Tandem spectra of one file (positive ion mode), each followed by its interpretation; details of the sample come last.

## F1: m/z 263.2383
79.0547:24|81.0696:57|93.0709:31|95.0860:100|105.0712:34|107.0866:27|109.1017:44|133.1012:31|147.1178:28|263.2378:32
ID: Ion formula C18H31O+; adduct and structure open. RT = 6.9 min.
Annotated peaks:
  79.0547 C6H7+
  81.0696 C6H9+
  93.0709 C7H9+
  95.0860 C7H11+
  105.0712 C8H9+
  107.0866 C8H11+
  109.1017 C8H13+
  133.1012 C10H13+
  147.1178 C11H15+
  263.2378 C18H31O+ precursor

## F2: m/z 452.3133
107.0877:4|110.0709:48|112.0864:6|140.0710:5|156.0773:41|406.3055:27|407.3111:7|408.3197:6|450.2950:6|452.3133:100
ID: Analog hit: *NC(Cc1ncc[nH]1)C(=O)O with * = one 18:2 acyl chain | [M+H]+ | delta +34.0055 | +H2O2. Formula C24H41N3O5, [M+H]+. The scaffold is a hypothesis. RT = 4.6 min.
Annotated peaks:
  110.0709 C5H8N3+
  112.0864 C5H10N3+
  156.0773 C6H10N3O2+
  406.3055 C23H40N3O3+
  452.3133 C24H42N3O5+ precursor

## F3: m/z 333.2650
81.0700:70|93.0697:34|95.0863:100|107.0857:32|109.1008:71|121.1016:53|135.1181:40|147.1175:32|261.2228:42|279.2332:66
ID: C18H37O5+; most likely C18H36O5 as [M+H]+. No structure assigned. RT = 4.9 min.
Annotated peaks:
  81.0700 C6H9+
  93.0697 C7H9+
  95.0863 C7H11+
  107.0857 C8H11+
  109.1008 C8H13+
  121.1016 C9H13+
  135.1181 C10H15+
  147.1175 C11H15+
  261.2228 C18H29O+
  279.2332 C18H31O2+

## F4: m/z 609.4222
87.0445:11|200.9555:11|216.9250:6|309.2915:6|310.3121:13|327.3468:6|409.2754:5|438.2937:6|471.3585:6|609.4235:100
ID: Not annotated. RT = 10.6 min

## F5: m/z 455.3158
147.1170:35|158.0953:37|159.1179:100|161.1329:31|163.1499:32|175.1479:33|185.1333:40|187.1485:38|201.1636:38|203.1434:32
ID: Ion formula C29H43O4+; adduct and structure open. RT = 5.4 min.
Annotated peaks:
  147.1170 C11H15+
  159.1179 C12H15+
  161.1329 C12H17+
  163.1499 C12H19+
  175.1479 C13H19+
  185.1333 C14H17+
  187.1485 C14H19+
  201.1636 C15H21+
  203.1434 C14H19O+

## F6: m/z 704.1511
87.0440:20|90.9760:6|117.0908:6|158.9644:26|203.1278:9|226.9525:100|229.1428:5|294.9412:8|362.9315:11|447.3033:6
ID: Ion C28H32ClFN3O15+; neutral C28H31ClFN3O15, RDBE 14; structure open. RT = 12.0 min.
Annotated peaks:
  87.0440 C4H7O2+
  90.9760 C3HClF+
  117.0908 C6H13O2+
  203.1278 C10H19O4+
  226.9525 C4HClFN2O6+

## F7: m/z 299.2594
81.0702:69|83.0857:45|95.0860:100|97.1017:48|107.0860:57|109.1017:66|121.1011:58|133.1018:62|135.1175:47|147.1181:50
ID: Ion formula C18H35O3+; adduct and structure open. RT = 6.9 min.
Annotated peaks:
  81.0702 C6H9+
  83.0857 C6H11+
  95.0860 C7H11+
  97.1017 C7H13+
  107.0860 C8H11+
  109.1017 C8H13+
  121.1011 C9H13+
  133.1018 C10H13+
  135.1175 C10H15+
  147.1181 C11H15+

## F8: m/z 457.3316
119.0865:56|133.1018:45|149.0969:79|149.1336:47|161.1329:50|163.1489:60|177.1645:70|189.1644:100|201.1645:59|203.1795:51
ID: Level 3: related to the [M+H]+ ion of Betulonic acid, C=C(C)C1CCC2(C(=O)O)CCC3(C)C(CCC4C5(C)CCC(=O)C(C)(C)C5CCC43C)C12, with +O -CH2 (+1.9793 Da). Ion C29H45O4+, neutral C29H44O4. The formula is firmer than the structure. RT = 6.8 min.
Annotated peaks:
  119.0865 C9H11+
  133.1018 C10H13+
  149.0969 C10H13O+
  149.1336 C11H17+
  161.1329 C12H17+
  163.1489 C12H19+
  177.1645 C13H21+
  189.1644 C14H21+
  201.1645 C15H21+
  203.1795 C15H23+

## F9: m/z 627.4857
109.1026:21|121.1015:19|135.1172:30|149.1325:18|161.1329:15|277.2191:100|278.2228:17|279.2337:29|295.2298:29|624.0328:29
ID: C36H67O8+; most likely C36H66O8 as [M+H]+. No structure assigned. RT = 7.2 min.
Annotated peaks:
  109.1026 C8H13+
  121.1015 C9H13+
  135.1172 C10H15+
  149.1325 C11H17+
  161.1329 C12H17+
  277.2191 C18H29O2+
  279.2337 C18H31O2+
  295.2298 C18H31O3+

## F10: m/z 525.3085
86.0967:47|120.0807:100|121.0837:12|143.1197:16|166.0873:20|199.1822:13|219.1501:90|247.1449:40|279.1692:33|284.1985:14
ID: C29H41N4O5+; most likely C29H40N4O5 as [M+H]+. No structure assigned. RT = 4.5 min.
Annotated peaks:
  86.0967 C5H12N+
  120.0807 C8H10N+
  143.1197 C7H15N2O+
  166.0873 C9H12NO2+
  199.1822 C11H23N2O+
  219.1501 C13H19N2O+
  247.1449 C14H19N2O2+
  284.1985 C14H26N3O3+
Candidates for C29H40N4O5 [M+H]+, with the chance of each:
  CC(C)CC(NC(=O)C(NC(=O)C(N)Cc1ccccc1)C(C)C)C(=O)NC(Cc1ccccc1)C(=O)O (in silico): 18%
  CCC(C)C(NC(=O)C(NC(=O)C(N)Cc1ccccc1)C(C)C)C(=O)NC(Cc1ccccc1)C(=O)O (in silico): 5%
  not listed: 77%

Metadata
Sample origin: Mus musculus
Mass spectrometer: maXis
Preparation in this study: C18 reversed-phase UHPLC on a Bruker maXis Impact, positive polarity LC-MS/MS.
Study design: Mouse samples analysed by C18 reversed-phase LC-MS/MS in 96-well plate format as part of a SEED project.
Method: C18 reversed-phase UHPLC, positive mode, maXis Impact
Study: SEED - select analysis files
MassIVE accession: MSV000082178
